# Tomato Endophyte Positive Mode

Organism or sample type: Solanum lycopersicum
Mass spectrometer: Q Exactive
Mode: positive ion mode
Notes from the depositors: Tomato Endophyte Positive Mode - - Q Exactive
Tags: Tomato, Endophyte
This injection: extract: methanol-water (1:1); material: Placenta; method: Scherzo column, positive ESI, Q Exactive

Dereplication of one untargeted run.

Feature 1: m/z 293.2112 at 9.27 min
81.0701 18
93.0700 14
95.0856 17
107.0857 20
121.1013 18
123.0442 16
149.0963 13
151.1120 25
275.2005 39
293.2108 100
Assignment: The ion is C18H29O3+.
Peak formulas, by exact mass: 81.0701 C6H9+ | 93.0700 C7H9+ | 95.0856 C7H11+ | 107.0857 C8H11+ | 121.1013 C9H13+ | 123.0442 C7H7O2+ | 149.0963 C10H13O+ | 151.1120 C10H15O+ | 275.2005 C18H27O2+ (loss of H2O) | 293.2108 C18H29O3+ (precursor)

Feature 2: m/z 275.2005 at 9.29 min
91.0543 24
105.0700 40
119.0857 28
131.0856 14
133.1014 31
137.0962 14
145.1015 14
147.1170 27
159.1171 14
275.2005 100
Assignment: The ion is C18H27O2+. Likely class: Fatty Acyls.
Peak formulas, by exact mass: 91.0543 C7H7+ | 105.0700 C8H9+ | 119.0857 C9H11+ | 131.0856 C10H11+ | 133.1014 C10H13+ | 137.0962 C9H13O+ | 145.1015 C11H13+ | 147.1170 C11H15+ | 159.1171 C12H15+ | 275.2005 C18H27O2+ (precursor)

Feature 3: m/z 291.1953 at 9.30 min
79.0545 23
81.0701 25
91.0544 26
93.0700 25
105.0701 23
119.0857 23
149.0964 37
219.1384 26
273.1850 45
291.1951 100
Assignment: Level 3: related to the [M+H-H2O]+ ion of FA 18:4+1O, CCC=CCC1C(=O)C=CC1CCCCCCCC(=O)O, with +O (+15.9949 Da). That gives C18H27O3+. Most simply an extra oxygen (hydroxylated or oxidized form), position undetermined. The scaffold is a hypothesis.
Peak formulas, by exact mass: 79.0545 C6H7+ | 81.0701 C6H9+ | 91.0544 C7H7+ | 93.0700 C7H9+ | 105.0701 C8H9+ | 119.0857 C9H11+ | 149.0964 C10H13O+ | 219.1384 C14H19O2+ (loss of C4H8O) | 273.1850 C18H25O2+ (loss of H2O) | 291.1951 C18H27O3+ (precursor)

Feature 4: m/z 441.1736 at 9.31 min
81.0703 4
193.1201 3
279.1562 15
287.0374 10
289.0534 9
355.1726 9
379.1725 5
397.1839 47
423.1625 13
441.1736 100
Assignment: Ion C19H30NaO10+, likely [M+Na]+ of C19H30O10; structure open.
Peak formulas, by exact mass: 81.0703 C6H9+ | 193.1201 C10H18NaO2+ | 279.1562 C14H24NaO4+ | 287.0374 C9H12NaO9+ | 289.0534 C9H14NaO9+ | 355.1726 C16H28NaO7+ (loss of C3H2O3) | 379.1725 C18H28NaO7+ (loss of CH2O3) | 397.1839 C18H30NaO8+ (loss of CO2) | 423.1625 C19H28NaO9+ (loss of H2O) | 441.1736 C19H30NaO10+ (precursor)
Ranked candidates for C19H30O10 [M+Na]+: CC(C)C1=CC(OC2OC(COC(=O)CC(=O)O)C(O)C(O)C2O)C(C)(O)CC1 0.12 | C=CC(C)(O)CCC=C(C)COC1OC(COC(=O)CC(=O)O)C(O)C(O)C1O (in silico) 0.08 | other 0.80

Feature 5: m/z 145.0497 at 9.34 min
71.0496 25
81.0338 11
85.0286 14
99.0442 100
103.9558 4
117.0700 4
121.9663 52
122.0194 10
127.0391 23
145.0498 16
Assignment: The ion is C6H9O4+.
Peak formulas, by exact mass: 71.0496 C4H7O+ (loss of C2H2O3) | 81.0338 C5H5O+ (loss of CH2O2 + H2O) | 85.0286 C4H5O2+ (loss of C2H4O2) | 99.0442 C5H7O2+ (loss of CH2O2) | 127.0391 C6H7O3+ (loss of H2O) | 145.0498 C6H9O4+ (precursor)

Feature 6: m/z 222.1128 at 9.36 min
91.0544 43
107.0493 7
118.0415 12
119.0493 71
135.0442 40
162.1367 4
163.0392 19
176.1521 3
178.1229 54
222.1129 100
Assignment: The ion is C12H16NO3+.
Peak formulas, by exact mass: 91.0544 C7H7+ | 107.0493 C7H7O+ | 118.0415 C8H6O+• | 119.0493 C8H7O+ | 135.0442 C8H7O2+ (loss of C4H9NO) | 163.0392 C9H7O3+ (loss of C3H9N) | 178.1229 C11H16NO+ (loss of CO2) | 222.1129 C12H16NO3+ (precursor)

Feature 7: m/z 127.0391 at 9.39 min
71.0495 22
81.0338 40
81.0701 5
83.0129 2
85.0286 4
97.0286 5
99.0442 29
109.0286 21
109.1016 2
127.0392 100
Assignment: The ion is C6H7O3+.
Peak formulas, by exact mass: 71.0495 C4H7O+ (loss of C2O2) | 81.0338 C5H5O+ (loss of CH2O2) | 83.0129 C4H3O2+ (loss of C2H4O) | 85.0286 C4H5O2+ (loss of C2H2O) | 97.0286 C5H5O2+ (loss of CH2O) | 99.0442 C5H7O2+ (loss of CO) | 109.0286 C6H5O2+ (loss of H2O) | 127.0392 C6H7O3+ (precursor)

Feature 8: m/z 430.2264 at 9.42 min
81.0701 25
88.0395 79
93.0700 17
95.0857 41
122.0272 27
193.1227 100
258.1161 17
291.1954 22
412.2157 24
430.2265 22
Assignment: The ion is C21H36NO6S+.
Peak formulas, by exact mass: 81.0701 C6H9+ | 88.0395 C3H6NO2+ | 93.0700 C7H9+ | 95.0857 C7H11+ | 122.0272 C3H8NO2S+ | 193.1227 C12H17O2+ | 258.1161 C12H20NO3S+ | 291.1954 C18H27O3+ | 412.2157 C21H34NO5S+ (loss of H2O) | 430.2265 C21H36NO6S+ (precursor)

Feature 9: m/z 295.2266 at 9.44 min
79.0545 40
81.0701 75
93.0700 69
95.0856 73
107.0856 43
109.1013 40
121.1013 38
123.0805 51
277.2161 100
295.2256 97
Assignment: The ion is C18H31O3+.
Peak formulas, by exact mass: 79.0545 C6H7+ | 81.0701 C6H9+ | 93.0700 C7H9+ | 95.0856 C7H11+ | 107.0856 C8H11+ | 109.1013 C8H13+ | 121.1013 C9H13+ | 123.0805 C8H11O+ | 277.2161 C18H29O2+ (loss of H2O) | 295.2256 C18H31O3+ (precursor)

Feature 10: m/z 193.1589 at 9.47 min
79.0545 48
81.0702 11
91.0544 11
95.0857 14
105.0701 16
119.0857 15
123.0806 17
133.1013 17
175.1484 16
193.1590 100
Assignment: The ion is C13H21O+.
Peak formulas, by exact mass: 79.0545 C6H7+ | 81.0702 C6H9+ | 91.0544 C7H7+ | 95.0857 C7H11+ (loss of C6H10O) | 105.0701 C8H9+ (loss of C5H12O) | 119.0857 C9H11+ (loss of C4H10O) | 123.0806 C8H11O+ (loss of C5H10) | 133.1013 C10H13+ (loss of C3H8O) | 175.1484 C13H19+ (loss of H2O) | 193.1590 C13H21O+ (precursor)

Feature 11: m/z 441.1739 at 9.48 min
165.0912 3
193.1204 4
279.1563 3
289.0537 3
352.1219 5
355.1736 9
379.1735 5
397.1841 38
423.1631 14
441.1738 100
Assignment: Ion C19H30NaO10+, likely [M+Na]+ of C19H30O10; structure open.
Peak formulas, by exact mass: 165.0912 C10H13O2+ | 193.1204 C10H18NaO2+ | 279.1563 C14H24NaO4+ | 289.0537 C9H14NaO9+ | 355.1736 C16H28NaO7+ (loss of C3H2O3) | 379.1735 C18H28NaO7+ (loss of CH2O3) | 397.1841 C18H30NaO8+ (loss of CO2) | 423.1631 C19H28NaO9+ (loss of H2O) | 441.1738 C19H30NaO10+ (precursor)
Ranked candidates for C19H30O10 [M+Na]+: CC(C)C1=CC(OC2OC(COC(=O)CC(=O)O)C(O)C(O)C2O)C(C)(O)CC1 0.12 | C=CC(C)(O)CCC=C(C)COC1OC(COC(=O)CC(=O)O)C(O)C(O)C1O (in silico) 0.08 | other 0.80

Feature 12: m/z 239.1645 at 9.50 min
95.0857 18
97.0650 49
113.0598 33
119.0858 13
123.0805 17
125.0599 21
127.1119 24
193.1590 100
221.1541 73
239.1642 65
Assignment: The ion is C14H23O3+.
Peak formulas, by exact mass: 95.0857 C7H11+ | 97.0650 C6H9O+ | 113.0598 C6H9O2+ | 119.0858 C9H11+ | 123.0805 C8H11O+ | 125.0599 C7H9O2+ | 127.1119 C8H15O+ | 193.1590 C13H21O+ (loss of CH2O2) | 221.1541 C14H21O2+ (loss of H2O) | 239.1642 C14H23O3+ (precursor)
Ranked candidates for C14H22O3 [M+H]+: 3,4-Dimethyl-5-pentyl-2-furanpropanoic acid, CCCCCc1oc(CCC(=O)O)c(C)c1C 0.07 | other 0.93

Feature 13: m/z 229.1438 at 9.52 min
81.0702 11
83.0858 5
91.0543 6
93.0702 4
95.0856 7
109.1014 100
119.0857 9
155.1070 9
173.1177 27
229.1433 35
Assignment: Ion C12H21O4+, likely [M+H]+ of C12H20O4; structure open.
Peak formulas, by exact mass: 81.0702 C6H9+ | 83.0858 C6H11+ | 91.0543 C7H7+ | 93.0702 C7H9+ | 95.0856 C7H11+ | 109.1014 C8H13+ | 119.0857 C9H11+ | 155.1070 C9H15O2+ (loss of C3H6O2) | 173.1177 C9H17O3+ (loss of C3H4O) | 229.1433 C12H21O4+ (precursor)

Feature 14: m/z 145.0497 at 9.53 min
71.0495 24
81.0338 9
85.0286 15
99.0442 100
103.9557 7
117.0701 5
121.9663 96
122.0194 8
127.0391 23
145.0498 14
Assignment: The ion is C6H9O4+.
Peak formulas, by exact mass: 71.0495 C4H7O+ (loss of C2H2O3) | 81.0338 C5H5O+ (loss of CH2O2 + H2O) | 85.0286 C4H5O2+ (loss of C2H4O2) | 99.0442 C5H7O2+ (loss of CH2O2) | 127.0391 C6H7O3+ (loss of H2O) | 145.0498 C6H9O4+ (precursor)

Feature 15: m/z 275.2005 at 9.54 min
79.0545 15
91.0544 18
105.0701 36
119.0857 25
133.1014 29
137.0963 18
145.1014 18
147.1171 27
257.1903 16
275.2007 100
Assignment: The ion is C18H27O2+. Likely class: Fatty Acyls.
Peak formulas, by exact mass: 79.0545 C6H7+ | 91.0544 C7H7+ | 105.0701 C8H9+ | 119.0857 C9H11+ | 133.1014 C10H13+ | 137.0963 C9H13O+ | 145.1014 C11H13+ | 147.1171 C11H15+ | 257.1903 C18H25O+ (loss of H2O) | 275.2007 C18H27O2+ (precursor)

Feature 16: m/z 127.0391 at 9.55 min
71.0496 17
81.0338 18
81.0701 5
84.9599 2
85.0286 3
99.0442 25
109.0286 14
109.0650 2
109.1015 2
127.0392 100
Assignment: The ion is C6H7O3+.
Peak formulas, by exact mass: 71.0496 C4H7O+ (loss of C2O2) | 81.0338 C5H5O+ (loss of CH2O2) | 85.0286 C4H5O2+ (loss of C2H2O) | 99.0442 C5H7O2+ (loss of CO) | 109.0286 C6H5O2+ (loss of H2O) | 127.0392 C6H7O3+ (precursor)

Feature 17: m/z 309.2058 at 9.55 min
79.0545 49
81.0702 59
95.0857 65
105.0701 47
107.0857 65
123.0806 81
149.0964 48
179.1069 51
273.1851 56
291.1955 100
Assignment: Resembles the [M+H-H2O]+ spectrum of FA 18:2;O3 (m/z 311.2217); the precursor differs by -H2. Ion formula C18H29O4+. The link is tentative.
Peak formulas, by exact mass: 79.0545 C6H7+ | 81.0702 C6H9+ | 95.0857 C7H11+ | 105.0701 C8H9+ | 107.0857 C8H11+ | 123.0806 C8H11O+ | 149.0964 C10H13O+ | 273.1851 C18H25O2+ (loss of 2 H2O) | 291.1955 C18H27O3+ (loss of H2O)

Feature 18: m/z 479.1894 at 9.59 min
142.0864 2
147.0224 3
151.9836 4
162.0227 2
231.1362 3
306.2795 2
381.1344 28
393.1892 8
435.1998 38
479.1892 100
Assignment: Ion C22H32NaO10+, likely [M+Na]+ of C22H32O10; structure open.
Peak formulas, by exact mass: 231.1362 C13H20NaO2+ | 393.1892 C19H30NaO7+ (loss of C3H2O3) | 435.1998 C21H32NaO8+ (loss of CO2) | 479.1892 C22H32NaO10+ (precursor)
Ranked candidates for C22H32O10 [M+Na]+: CC1=CC(=O)CC(C)(C)C1C=CC(C)OC1OC(COC(=O)CC(=O)O)C(O)C(O)C1O (in silico) 0.12 | CC(=O)C=CC1=C(C)CC(OC2OC(COC(=O)CC(=O)O)C(O)C(O)C2O)CC1(C)C (in silico) 0.03 | other 0.85

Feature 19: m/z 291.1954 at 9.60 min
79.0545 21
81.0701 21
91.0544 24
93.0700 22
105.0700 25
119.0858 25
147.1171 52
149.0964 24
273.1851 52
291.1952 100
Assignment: Level 3: related to the [M+H-H2O]+ ion of FA 18:4+1O, CCC=CCC1C(=O)C=CC1CCCCCCCC(=O)O, with +O (+15.9949 Da). That gives C18H27O3+. Likely change: an extra oxygen (hydroxylated or oxidized form). Treat the relationship as a lead only. May be an in-source fragment of 17.
Peak formulas, by exact mass: 79.0545 C6H7+ | 81.0701 C6H9+ | 91.0544 C7H7+ | 93.0700 C7H9+ | 105.0700 C8H9+ | 119.0858 C9H11+ | 147.1171 C11H15+ | 149.0964 C10H13O+ | 273.1851 C18H25O2+ (loss of H2O) | 291.1952 C18H27O3+ (precursor)

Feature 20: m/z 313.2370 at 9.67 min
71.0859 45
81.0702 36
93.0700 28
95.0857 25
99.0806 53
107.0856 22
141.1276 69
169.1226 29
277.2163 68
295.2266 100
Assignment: Level 3: related to FA 18:2;O, with +O (+15.9949 Da). That gives C18H32O4 ([M+H]+). Suggests an extra oxygen (hydroxylated or oxidized form). The link is tentative.
Peak formulas, by exact mass: 71.0859 C5H11+ | 81.0702 C6H9+ | 93.0700 C7H9+ | 95.0857 C7H11+ | 99.0806 C6H11O+ | 107.0856 C8H11+ | 169.1226 C10H17O2+ | 277.2163 C18H29O2+ (loss of 2 H2O) | 295.2266 C18H31O3+ (loss of H2O)

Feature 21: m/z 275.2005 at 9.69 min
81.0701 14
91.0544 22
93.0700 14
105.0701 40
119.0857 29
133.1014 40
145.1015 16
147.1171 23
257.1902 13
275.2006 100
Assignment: The ion is C18H27O2+. Likely class: Fatty Acyls.
Peak formulas, by exact mass: 81.0701 C6H9+ | 91.0544 C7H7+ | 93.0700 C7H9+ | 105.0701 C8H9+ | 119.0857 C9H11+ | 133.1014 C10H13+ | 145.1015 C11H13+ | 147.1171 C11H15+ | 257.1902 C18H25O+ (loss of H2O) | 275.2006 C18H27O2+ (precursor)

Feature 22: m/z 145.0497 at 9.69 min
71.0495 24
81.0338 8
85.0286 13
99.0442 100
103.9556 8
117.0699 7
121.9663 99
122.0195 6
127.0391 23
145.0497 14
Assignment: The ion is C6H9O4+.
Peak formulas, by exact mass: 71.0495 C4H7O+ (loss of C2H2O3) | 81.0338 C5H5O+ (loss of CH2O2 + H2O) | 85.0286 C4H5O2+ (loss of C2H4O2) | 99.0442 C5H7O2+ (loss of CH2O2) | 127.0391 C6H7O3+ (loss of H2O) | 145.0497 C6H9O4+ (precursor)

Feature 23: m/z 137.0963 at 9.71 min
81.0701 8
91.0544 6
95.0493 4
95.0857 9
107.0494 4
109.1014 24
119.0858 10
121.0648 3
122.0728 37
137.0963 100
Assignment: The ion is C9H13O+.
Peak formulas, by exact mass: 81.0701 C6H9+ (loss of C3H4O) | 91.0544 C7H7+ (loss of C2H6O) | 95.0493 C6H7O+ (loss of C3H6) | 95.0857 C7H11+ (loss of C2H2O) | 107.0494 C7H7O+ (loss of C2H6) | 109.1014 C8H13+ (loss of CO) | 119.0858 C9H11+ (loss of H2O) | 121.0648 C8H9O+ (loss of CH4) | 122.0728 C8H10O+• | 137.0963 C9H13O+ (precursor)

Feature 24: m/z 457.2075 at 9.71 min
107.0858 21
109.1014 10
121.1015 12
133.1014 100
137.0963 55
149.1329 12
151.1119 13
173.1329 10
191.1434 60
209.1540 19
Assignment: Ion C22H33O10+, likely [M+H]+ of C22H32O10; structure open. Likely class: Fatty Acyls.
Peak formulas, by exact mass: 107.0858 C8H11+ | 109.1014 C8H13+ | 121.1015 C9H13+ | 133.1014 C10H13+ | 137.0963 C9H13O+ | 149.1329 C11H17+ | 151.1119 C10H15O+ | 173.1329 C13H17+ | 191.1434 C13H19O+ | 209.1540 C13H21O2+
Ranked candidates for C22H32O10 [M+H]+: CC1=CC(=O)CC(C)(C)C1C=CC(C)OC1OC(COC(=O)CC(=O)O)C(O)C(O)C1O (in silico) 0.19 | other 0.81

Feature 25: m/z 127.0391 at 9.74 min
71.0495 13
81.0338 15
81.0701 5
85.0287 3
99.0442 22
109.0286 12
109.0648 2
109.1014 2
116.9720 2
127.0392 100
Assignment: The ion is C6H7O3+.
Peak formulas, by exact mass: 71.0495 C4H7O+ (loss of C2O2) | 81.0338 C5H5O+ (loss of CH2O2) | 85.0287 C4H5O2+ (loss of C2H2O) | 99.0442 C5H7O2+ (loss of CO) | 109.0286 C6H5O2+ (loss of H2O) | 127.0392 C6H7O3+ (precursor)

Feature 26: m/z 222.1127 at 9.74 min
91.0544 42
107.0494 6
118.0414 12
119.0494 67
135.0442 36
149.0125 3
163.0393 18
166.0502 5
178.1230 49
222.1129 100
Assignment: The ion is C12H16NO3+.
Peak formulas, by exact mass: 91.0544 C7H7+ | 107.0494 C7H7O+ | 118.0414 C8H6O+• | 119.0494 C8H7O+ | 135.0442 C8H7O2+ (loss of C4H9NO) | 163.0393 C9H7O3+ (loss of C3H9N) | 166.0502 C8H8NO3+ (loss of C4H8) | 178.1230 C11H16NO+ (loss of CO2) | 222.1129 C12H16NO3+ (precursor)

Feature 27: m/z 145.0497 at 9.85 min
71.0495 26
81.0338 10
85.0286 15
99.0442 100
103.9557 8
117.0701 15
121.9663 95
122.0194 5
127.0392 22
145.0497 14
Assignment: The ion is C6H9O4+.
Peak formulas, by exact mass: 71.0495 C4H7O+ (loss of C2H2O3) | 81.0338 C5H5O+ (loss of CH2O2 + H2O) | 85.0286 C4H5O2+ (loss of C2H4O2) | 99.0442 C5H7O2+ (loss of CH2O2) | 127.0392 C6H7O3+ (loss of H2O) | 145.0497 C6H9O4+ (precursor)

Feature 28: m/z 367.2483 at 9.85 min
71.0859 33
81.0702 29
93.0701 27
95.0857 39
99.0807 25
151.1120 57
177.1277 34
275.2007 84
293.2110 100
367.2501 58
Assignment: Ion formula probably C21H35O5+.
Peak formulas, by exact mass: 71.0859 C5H11+ | 81.0702 C6H9+ | 93.0701 C7H9+ | 95.0857 C7H11+ | 99.0807 C6H11O+ | 151.1120 C10H15O+ | 177.1277 C12H17O+ | 275.2007 C18H27O2+ (loss of C3H8O3) | 293.2110 C18H29O3+ (loss of C3H6O2) | 367.2501 C21H35O5+ (precursor)

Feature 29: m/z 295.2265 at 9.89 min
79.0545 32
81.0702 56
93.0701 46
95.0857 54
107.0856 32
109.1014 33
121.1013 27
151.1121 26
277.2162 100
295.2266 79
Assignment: The ion is C18H31O3+.
Peak formulas, by exact mass: 79.0545 C6H7+ | 81.0702 C6H9+ | 93.0701 C7H9+ | 95.0857 C7H11+ | 107.0856 C8H11+ | 109.1014 C8H13+ | 121.1013 C9H13+ | 151.1121 C10H15O+ | 277.2162 C18H29O2+ (loss of H2O) | 295.2266 C18H31O3+ (precursor)

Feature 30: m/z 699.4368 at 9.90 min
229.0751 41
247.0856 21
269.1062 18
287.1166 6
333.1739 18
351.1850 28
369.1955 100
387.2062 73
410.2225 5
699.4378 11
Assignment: No confident match or formula.

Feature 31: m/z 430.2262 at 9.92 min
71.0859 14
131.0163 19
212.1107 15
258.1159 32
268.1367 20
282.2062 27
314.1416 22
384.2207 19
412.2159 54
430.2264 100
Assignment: Ion C21H36NO6S+, likely [M+H]+ of C21H35NO6S; structure open.
Peak formulas, by exact mass: 71.0859 C5H11+ | 131.0163 C5H7O2S+ | 212.1107 C11H18NOS+ | 258.1159 C12H20NO3S+ | 268.1367 C14H22NO2S+ | 282.2062 C16H28NO3+ | 314.1416 C15H24NO4S+ | 384.2207 C20H34NO4S+ (loss of CH2O2) | 412.2159 C21H34NO5S+ (loss of H2O) | 430.2264 C21H36NO6S+ (precursor)

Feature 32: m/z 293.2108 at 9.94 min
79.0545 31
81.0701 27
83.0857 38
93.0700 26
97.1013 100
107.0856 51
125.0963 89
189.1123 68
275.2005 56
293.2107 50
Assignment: The ion is C18H29O3+. Likely class: Fatty Acyls.
Peak formulas, by exact mass: 79.0545 C6H7+ | 81.0701 C6H9+ | 83.0857 C6H11+ | 93.0700 C7H9+ | 97.1013 C7H13+ | 107.0856 C8H11+ | 125.0963 C8H13O+ | 275.2005 C18H27O2+ (loss of H2O) | 293.2107 C18H29O3+ (precursor)

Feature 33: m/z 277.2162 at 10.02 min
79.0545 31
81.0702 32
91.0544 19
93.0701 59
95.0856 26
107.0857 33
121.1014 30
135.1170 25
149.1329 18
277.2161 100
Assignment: The ion is C18H29O2+.
Peak formulas, by exact mass: 79.0545 C6H7+ | 81.0702 C6H9+ | 91.0544 C7H7+ | 93.0701 C7H9+ | 95.0856 C7H11+ | 107.0857 C8H11+ | 121.1014 C9H13+ | 135.1170 C10H15+ | 149.1329 C11H17+ | 277.2161 C18H29O2+ (precursor)

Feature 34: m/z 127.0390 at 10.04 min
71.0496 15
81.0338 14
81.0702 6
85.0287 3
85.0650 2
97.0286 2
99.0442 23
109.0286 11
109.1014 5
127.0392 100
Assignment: The ion is C6H7O3+.
Peak formulas, by exact mass: 71.0496 C4H7O+ (loss of C2O2) | 81.0338 C5H5O+ (loss of CH2O2) | 85.0287 C4H5O2+ (loss of C2H2O) | 97.0286 C5H5O2+ (loss of CH2O) | 99.0442 C5H7O2+ (loss of CO) | 109.0286 C6H5O2+ (loss of H2O) | 127.0392 C6H7O3+ (precursor)

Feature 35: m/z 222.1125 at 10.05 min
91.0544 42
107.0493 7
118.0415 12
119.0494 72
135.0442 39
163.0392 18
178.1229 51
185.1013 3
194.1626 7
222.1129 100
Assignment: The ion is C12H16NO3+.
Peak formulas, by exact mass: 91.0544 C7H7+ | 107.0493 C7H7O+ | 118.0415 C8H6O+• | 119.0494 C8H7O+ | 135.0442 C8H7O2+ (loss of C4H9NO) | 163.0392 C9H7O3+ (loss of C3H9N) | 178.1229 C11H16NO+ (loss of CO2) | 222.1129 C12H16NO3+ (precursor)

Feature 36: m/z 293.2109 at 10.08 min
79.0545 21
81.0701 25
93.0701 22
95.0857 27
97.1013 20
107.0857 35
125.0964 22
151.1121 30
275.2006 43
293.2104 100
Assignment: The ion is C18H29O3+. Likely class: Fatty Acyls.
Peak formulas, by exact mass: 79.0545 C6H7+ | 81.0701 C6H9+ | 93.0701 C7H9+ | 95.0857 C7H11+ | 97.1013 C7H13+ | 107.0857 C8H11+ | 125.0964 C8H13O+ | 151.1121 C10H15O+ | 275.2006 C18H27O2+ (loss of H2O) | 293.2104 C18H29O3+ (precursor)

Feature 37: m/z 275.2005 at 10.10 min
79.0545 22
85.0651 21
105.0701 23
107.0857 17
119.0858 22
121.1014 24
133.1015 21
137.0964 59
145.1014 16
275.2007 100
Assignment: The ion is C18H27O2+. May be an in-source fragment.
Peak formulas, by exact mass: 79.0545 C6H7+ | 85.0651 C5H9O+ | 105.0701 C8H9+ | 107.0857 C8H11+ | 119.0858 C9H11+ | 121.1014 C9H13+ | 133.1015 C10H13+ | 137.0964 C9H13O+ | 145.1014 C11H13+ | 275.2007 C18H27O2+ (precursor)

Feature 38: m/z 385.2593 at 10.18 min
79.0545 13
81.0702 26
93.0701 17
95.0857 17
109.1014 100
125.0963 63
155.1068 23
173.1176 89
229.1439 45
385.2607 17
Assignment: Ion C21H37O6+, likely [M+H]+ of C21H36O6; structure open.
Peak formulas, by exact mass: 79.0545 C6H7+ | 81.0702 C6H9+ | 93.0701 C7H9+ | 95.0857 C7H11+ | 109.1014 C8H13+ | 125.0963 C8H13O+ | 155.1068 C9H15O2+ | 173.1176 C9H17O3+ | 229.1439 C12H21O4+ | 385.2607 C21H37O6+ (precursor)
